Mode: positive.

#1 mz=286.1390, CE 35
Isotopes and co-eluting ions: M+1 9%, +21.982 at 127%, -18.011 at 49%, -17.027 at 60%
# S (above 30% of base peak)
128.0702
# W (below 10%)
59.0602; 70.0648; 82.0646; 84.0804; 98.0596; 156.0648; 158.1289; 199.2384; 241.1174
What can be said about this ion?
Likely formula C12H19N3O5 ([M+H]+, ion C12H20N3O5+). It comes off at 3.8 min.
Assigned peaks: m/z 156.0648 C7H10NO3+; m/z 128.0702 C6H10NO2+; m/z 98.0596 C5H8NO+; m/z 84.0804 C5H10N+; m/z 70.0648 C4H8N+

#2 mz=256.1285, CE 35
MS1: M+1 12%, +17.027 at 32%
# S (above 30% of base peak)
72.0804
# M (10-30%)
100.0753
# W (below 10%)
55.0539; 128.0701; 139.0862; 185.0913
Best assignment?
Ion formula C11H18N3O4+; adduct and structure open. Class: Carboxylic acids and derivatives. It comes off at 3.6 min.
Assigned peaks: m/z 185.0913 C8H13N2O3+ (loss of C3H5NO); m/z 128.0701 C6H10NO2+; m/z 100.0753 C5H10NO+; m/z 72.0804 C4H10N+; m/z 55.0539 C4H7+

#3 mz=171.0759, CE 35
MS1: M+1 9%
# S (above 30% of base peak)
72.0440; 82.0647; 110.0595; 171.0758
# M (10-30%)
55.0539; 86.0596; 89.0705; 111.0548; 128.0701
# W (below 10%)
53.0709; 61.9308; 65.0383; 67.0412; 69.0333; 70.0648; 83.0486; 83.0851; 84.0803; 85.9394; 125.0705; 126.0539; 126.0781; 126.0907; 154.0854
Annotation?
Likely formula C7H10N2O3 ([M+H]+, ion C7H11N2O3+). It comes off at 3.6 min.
Assigned peaks: m/z 171.0758 C7H11N2O3+ precursor; m/z 128.0701 C6H10NO2+ (loss of HNCO); m/z 126.0539 C6H8NO2+ (loss of CH3NO); m/z 125.0705 C6H9N2O+ (loss of CH2O2); m/z 111.0548 C5H7N2O+ (loss of C2H4O2); m/z 110.0595 C6H8NO+ (loss of CH3NO2); m/z 89.0705 C3H9N2O+ (loss of C4H2O2); m/z 86.0596 C4H8NO+ (loss of C3H3NO2); m/z 84.0803 C5H10N+ (loss of C2HNO3); m/z 83.0851 C6H11+ (loss of CN2O3); m/z 83.0486 C5H7O+ (loss of C2H4N2O2); m/z 82.0647 C5H8N+ (loss of C2H3NO3); m/z 72.0440 C3H6NO+ (loss of C4H5NO2); m/z 70.0648 C4H8N+; m/z 69.0333 C4H5O+; m/z 65.0383 C5H5+; m/z 55.0539 C4H7+
Structure candidates for C7H10N2O3 [M+H]+, most likely first: 0.49 CC1=C(C(=O)O)C(C)NC(=O)N1; 0.04 5-cyclopropyl-2-oxoimidazolidine-4-carboxylic acid, O=C1NC(C(=O)O)C(C2CC2)N1; 0.47 other

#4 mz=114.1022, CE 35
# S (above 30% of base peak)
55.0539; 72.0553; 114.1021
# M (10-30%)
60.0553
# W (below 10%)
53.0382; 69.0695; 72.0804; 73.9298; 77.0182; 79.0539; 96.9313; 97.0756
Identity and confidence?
Likely formula C5H11N3 ([M+H]+, ion C5H12N3+). Class: Organonitrogen compounds. It comes off at 3.7 min.
Assigned peaks: m/z 114.1021 C5H12N3+ precursor; m/z 97.0756 C5H9N2+ (loss of NH3); m/z 55.0539 C4H7+ (loss of CH5N3)
Structure candidates for C5H11N3 [M+H]+, most likely first: 0.34 2-but-3-enylguanidine, C=CCCN=C(N)N; 0.05 2-(cyclopropylmethyl)guanidine, NC(N)=NCC1CC1; 0.61 other

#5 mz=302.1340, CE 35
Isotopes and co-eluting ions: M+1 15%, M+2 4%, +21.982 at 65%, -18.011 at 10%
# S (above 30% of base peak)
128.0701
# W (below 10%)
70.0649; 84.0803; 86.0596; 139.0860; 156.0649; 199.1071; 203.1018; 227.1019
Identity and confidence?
Likely formula C12H19N3O6 ([M+H]+, ion C12H20N3O6+). It comes off at 3.5 min.
Assigned peaks: m/z 227.1019 C10H15N2O4+ (loss of C2H5NO2); m/z 203.1018 C8H15N2O4+ (loss of C4H5NO2); m/z 199.1071 C9H15N2O3+; m/z 156.0649 C7H10NO3+; m/z 128.0701 C6H10NO2+; m/z 86.0596 C4H8NO+; m/z 84.0803 C5H10N+
Structure candidates for C12H19N3O6 [M+H]+, most likely first: 0.21 COC(=O)N1CCCC1C(=O)NC(C)C(=O)NCC(=O)O (in silico); 0.79 other

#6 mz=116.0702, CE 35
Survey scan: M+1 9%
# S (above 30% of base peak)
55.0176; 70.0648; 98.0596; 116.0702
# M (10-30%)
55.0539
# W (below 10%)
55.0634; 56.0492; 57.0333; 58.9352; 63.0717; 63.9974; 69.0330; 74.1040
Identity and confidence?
Likely formula C5H9NO2 ([M+H]+, ion C5H10NO2+). It comes off at 3.7 min.
Assigned peaks: m/z 116.0702 C5H10NO2+ precursor; m/z 98.0596 C5H8NO+ (loss of H2O); m/z 70.0648 C4H8N+ (loss of CH2O2); m/z 69.0330 C4H5O+ (loss of CH5NO); m/z 57.0333 C3H5O+ (loss of C2H5NO); m/z 56.0492 C3H6N+ (loss of C2H4O2); m/z 55.0539 C4H7+ (loss of CH3NO2); m/z 55.0176 C3H3O+ (loss of C2H7NO)
Structure candidates for C5H9NO2 [M+H]+, most likely first: 0.07 5-hydroxypiperidin-2-one, O=C1CCC(O)CN1; 0.05 5-(hydroxymethyl)pyrrolidin-2-one, O=C1CCC(CO)N1; 0.88 other

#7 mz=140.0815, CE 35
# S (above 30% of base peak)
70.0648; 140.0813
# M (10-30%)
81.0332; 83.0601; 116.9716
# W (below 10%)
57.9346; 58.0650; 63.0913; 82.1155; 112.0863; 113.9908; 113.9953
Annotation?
Ion formula C6H10N3O+; adduct and structure open. May be an in-source fragment. It comes off at 3.6 min.
Assigned peaks: m/z 140.0813 C6H10N3O+ precursor; m/z 112.0863 C5H10N3+ (loss of CO); m/z 83.0601 C4H7N2+ (loss of C2H3NO); m/z 81.0332 C5H5O+ (loss of CH5N3); m/z 70.0648 C4H8N+ (loss of C2H2N2O); m/z 58.0650 C3H8N+ (loss of C3H2N2O)

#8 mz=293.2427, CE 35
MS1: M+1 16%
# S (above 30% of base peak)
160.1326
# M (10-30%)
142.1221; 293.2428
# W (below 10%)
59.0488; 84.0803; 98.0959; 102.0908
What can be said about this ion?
[M+H]+, C14H32N2O4, CC(O)CN(CCN(CC(C)O)CC(C)O)CC(C)O, Edetol [level 2]. It comes off at 3.9 min.
Assigned peaks: m/z 293.2428 C14H33N2O4+ precursor; m/z 160.1326 C8H18NO2+ (*CCN(CC(C)O)CC(C)O); m/z 142.1221 C8H16NO+; m/z 102.0908 C5H12NO+; m/z 84.0803 C5H10N+; m/z 59.0488 C3H7O+

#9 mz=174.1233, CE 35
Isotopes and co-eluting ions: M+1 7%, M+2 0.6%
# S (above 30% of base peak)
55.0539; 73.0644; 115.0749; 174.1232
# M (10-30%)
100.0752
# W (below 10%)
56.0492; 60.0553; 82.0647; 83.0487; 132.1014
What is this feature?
Likely formula C7H15N3O2 ([M+H]+, ion C7H16N3O2+). It comes off at 3.7 min.
Assigned peaks: m/z 174.1232 C7H16N3O2+ precursor; m/z 132.1014 C6H14NO2+ (loss of CH2N2); m/z 115.0749 C6H11O2+ (loss of CH5N3); m/z 100.0752 C5H10NO+ (loss of C2H6N2O); m/z 82.0647 C5H8N+ (loss of C2H8N2O2); m/z 73.0644 C4H9O+; m/z 56.0492 C3H6N+; m/z 55.0539 C4H7+

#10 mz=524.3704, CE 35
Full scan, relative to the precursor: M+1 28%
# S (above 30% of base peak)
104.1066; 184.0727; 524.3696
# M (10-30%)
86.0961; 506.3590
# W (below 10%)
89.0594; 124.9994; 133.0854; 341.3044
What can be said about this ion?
lysophosphatidylcholine; LPC 18:0; C26H54NO7P; [M+H]+. It comes off at 4.0 min.
Assigned peaks: m/z 524.3696 C26H55NO7P+ precursor; m/z 506.3590 C26H53NO6P+ (loss of H2O); m/z 184.0727 C5H15NO4P+; m/z 124.9994 C2H6O4P+; m/z 104.1066 C5H14NO+; m/z 86.0961 C5H12N+

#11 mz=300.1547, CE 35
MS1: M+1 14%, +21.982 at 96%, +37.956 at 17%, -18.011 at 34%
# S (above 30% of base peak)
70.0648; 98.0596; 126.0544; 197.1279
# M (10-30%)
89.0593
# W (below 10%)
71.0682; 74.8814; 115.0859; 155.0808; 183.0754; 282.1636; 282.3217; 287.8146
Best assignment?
Likely formula C13H21N3O5 ([M+H]+, ion C13H22N3O5+). Class: Carboxylic acids and derivatives. It comes off at 3.7 min.
Assigned peaks: m/z 197.1279 C10H17N2O2+; m/z 155.0808 C7H11N2O2+; m/z 126.0544 C6H8NO2+; m/z 115.0859 C5H11N2O+; m/z 98.0596 C5H8NO+; m/z 89.0593 C4H9O2+; m/z 70.0648 C4H8N+
Structure candidates for C13H21N3O5 [M+H]+, most likely first: 0.14 CC(C)C(NC(=O)C1CCCN1C=O)C(=O)NCC(=O)O (in silico); 0.07 CC(C)C(NC(=O)CNC(=O)C1CCCN1C=O)C(=O)O (in silico); 0.79 other

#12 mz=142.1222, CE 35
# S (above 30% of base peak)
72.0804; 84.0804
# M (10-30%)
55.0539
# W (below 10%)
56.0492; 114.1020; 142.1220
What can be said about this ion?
Ion formula C8H16NO+; adduct and structure open. May be an in-source fragment. It comes off at 3.9 min.
Assigned peaks: m/z 142.1220 C8H16NO+ precursor; m/z 84.0804 C5H10N+ (loss of C3H6O); m/z 72.0804 C4H10N+ (loss of C4H6O); m/z 56.0492 C3H6N+ (loss of C5H10O); m/z 55.0539 C4H7+ (loss of C4H9NO)

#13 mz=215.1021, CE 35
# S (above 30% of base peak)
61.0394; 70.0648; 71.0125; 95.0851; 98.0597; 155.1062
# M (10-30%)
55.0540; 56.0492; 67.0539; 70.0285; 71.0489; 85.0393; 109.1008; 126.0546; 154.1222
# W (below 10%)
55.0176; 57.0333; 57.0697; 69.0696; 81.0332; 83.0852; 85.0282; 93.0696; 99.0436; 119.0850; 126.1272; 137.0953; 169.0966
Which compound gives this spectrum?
Ion formula C9H15N2O4+; adduct and structure open. It comes off at 3.6 min.
Assigned peaks: m/z 169.0966 C8H13N2O2+ (loss of CH2O2); m/z 126.0546 C6H8NO2+ (loss of C3H7NO2); m/z 109.1008 C8H13+; m/z 99.0436 C5H7O2+; m/z 98.0597 C5H8NO+; m/z 95.0851 C7H11+; m/z 93.0696 C7H9+; m/z 85.0393 C3H5N2O+; m/z 85.0282 C4H5O2+; m/z 83.0852 C6H11+; m/z 81.0332 C5H5O+; m/z 71.0489 C4H7O+; m/z 71.0125 C3H3O2+; m/z 70.0648 C4H8N+; m/z 70.0285 C3H4NO+; m/z 69.0696 C5H9+; m/z 67.0539 C5H7+; m/z 57.0697 C4H9+; m/z 57.0333 C3H5O+; m/z 56.0492 C3H6N+; m/z 55.0540 C4H7+; m/z 55.0176 C3H3O+

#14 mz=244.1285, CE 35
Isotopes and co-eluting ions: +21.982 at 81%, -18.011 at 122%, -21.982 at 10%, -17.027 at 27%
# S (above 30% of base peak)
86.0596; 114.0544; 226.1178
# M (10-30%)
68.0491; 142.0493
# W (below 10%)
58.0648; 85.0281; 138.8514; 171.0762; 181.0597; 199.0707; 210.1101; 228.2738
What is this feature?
Ion formula C10H18N3O4+; adduct and structure open. Class: Carboxylic acids and derivatives. It comes off at 3.9 min.
Assigned peaks: m/z 226.1178 C10H16N3O3+ (loss of H2O); m/z 199.0707 C8H11N2O4+ (loss of C2H7N); m/z 181.0597 C8H9N2O3+ (loss of C2H9NO); m/z 171.0762 C7H11N2O3+ (loss of C3H7NO); m/z 142.0493 C6H8NO3+; m/z 114.0544 C5H8NO2+; m/z 86.0596 C4H8NO+; m/z 85.0281 C4H5O2+; m/z 68.0491 C4H6N+; m/z 58.0648 C3H8N+

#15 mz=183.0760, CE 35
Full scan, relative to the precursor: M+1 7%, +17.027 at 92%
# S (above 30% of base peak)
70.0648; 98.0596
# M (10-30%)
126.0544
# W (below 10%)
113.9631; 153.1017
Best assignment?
Ion formula C8H11N2O3+; adduct and structure open. It comes off at 3.9 min.
Assigned peaks: m/z 126.0544 C6H8NO2+ (loss of C2H3NO); m/z 98.0596 C5H8NO+ (loss of C3H3NO2); m/z 70.0648 C4H8N+

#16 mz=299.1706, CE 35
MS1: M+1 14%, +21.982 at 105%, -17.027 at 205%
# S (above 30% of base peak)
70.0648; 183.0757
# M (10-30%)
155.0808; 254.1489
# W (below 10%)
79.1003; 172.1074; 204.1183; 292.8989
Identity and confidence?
Ion formula C13H23N4O4+; adduct and structure open. It comes off at 3.5 min.
Assigned peaks: m/z 254.1489 C12H20N3O3+ (loss of CH3NO); m/z 183.0757 C8H11N2O3+; m/z 155.0808 C7H11N2O2+; m/z 70.0648 C4H8N+

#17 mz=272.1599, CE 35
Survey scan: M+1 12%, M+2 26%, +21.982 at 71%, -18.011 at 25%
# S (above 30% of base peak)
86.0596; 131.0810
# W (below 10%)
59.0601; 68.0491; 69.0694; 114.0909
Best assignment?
Likely formula C12H21N3O4 ([M+H]+, ion C12H22N3O4+). Class: Carboxylic acids and derivatives. It comes off at 3.5 min.
Assigned peaks: m/z 131.0810 C5H11N2O2+; m/z 86.0596 C4H8NO+; m/z 69.0694 C5H9+; m/z 68.0491 C4H6N+

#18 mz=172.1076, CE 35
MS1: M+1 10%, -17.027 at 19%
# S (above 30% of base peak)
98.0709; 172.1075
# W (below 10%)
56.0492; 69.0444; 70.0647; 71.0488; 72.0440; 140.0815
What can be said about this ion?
Likely formula C7H13N3O2 ([M+H]+, ion C7H14N3O2+). It comes off at 3.9 min.
Assigned peaks: m/z 172.1075 C7H14N3O2+ precursor; m/z 140.0815 C6H10N3O+ (loss of CH4O); m/z 98.0709 C4H8N3+ (loss of C3H6O2); m/z 71.0488 C4H7O+; m/z 69.0444 C3H5N2+; m/z 56.0492 C3H6N+

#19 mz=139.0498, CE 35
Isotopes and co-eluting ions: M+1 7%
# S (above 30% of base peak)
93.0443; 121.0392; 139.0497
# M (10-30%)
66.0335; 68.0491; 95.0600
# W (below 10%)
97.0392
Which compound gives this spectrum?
[M+H]+ of Urocanic acid (C6H6N2O2); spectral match. O=C(O)C=Cc1cnc[nH]1. (Organoheterocyclic compounds > Azoles). It comes off at 3.5 min.
Assigned peaks: m/z 139.0497 C6H7N2O2+ precursor; m/z 121.0392 C6H5N2O+ (loss of H2O); m/z 97.0392 C4H5N2O+ (loss of C2H2O); m/z 95.0600 C5H7N2+ (loss of CO2); m/z 93.0443 C5H5N2+ (loss of CH2O2); m/z 68.0491 C4H6N+ (loss of C2HNO2); m/z 66.0335 C4H4N+ (loss of C2H3NO2)

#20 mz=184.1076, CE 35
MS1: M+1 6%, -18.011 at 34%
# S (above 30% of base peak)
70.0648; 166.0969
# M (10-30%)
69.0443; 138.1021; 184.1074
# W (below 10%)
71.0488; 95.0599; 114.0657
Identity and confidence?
Ion formula C8H14N3O2+; adduct and structure open. It comes off at 3.8 min.
Assigned peaks: m/z 184.1074 C8H14N3O2+ precursor; m/z 166.0969 C8H12N3O+ (loss of H2O); m/z 138.1021 C7H12N3+ (loss of CH2O2); m/z 71.0488 C4H7O+; m/z 70.0648 C4H8N+; m/z 69.0443 C3H5N2+

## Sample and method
Source: Homo sapiens
MS platform: Obitrap ID-X Tribrid
Study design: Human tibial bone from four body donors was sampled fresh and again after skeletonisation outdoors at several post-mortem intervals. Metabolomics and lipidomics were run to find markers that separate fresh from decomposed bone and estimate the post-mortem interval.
Clinical group: deceased body donor
Material: tibial bone
Method: HILIC, positive ESI, metabolomics
Decomposition stage: Fresh
Time: 2-10 days (fresh, pre-placement)
Study: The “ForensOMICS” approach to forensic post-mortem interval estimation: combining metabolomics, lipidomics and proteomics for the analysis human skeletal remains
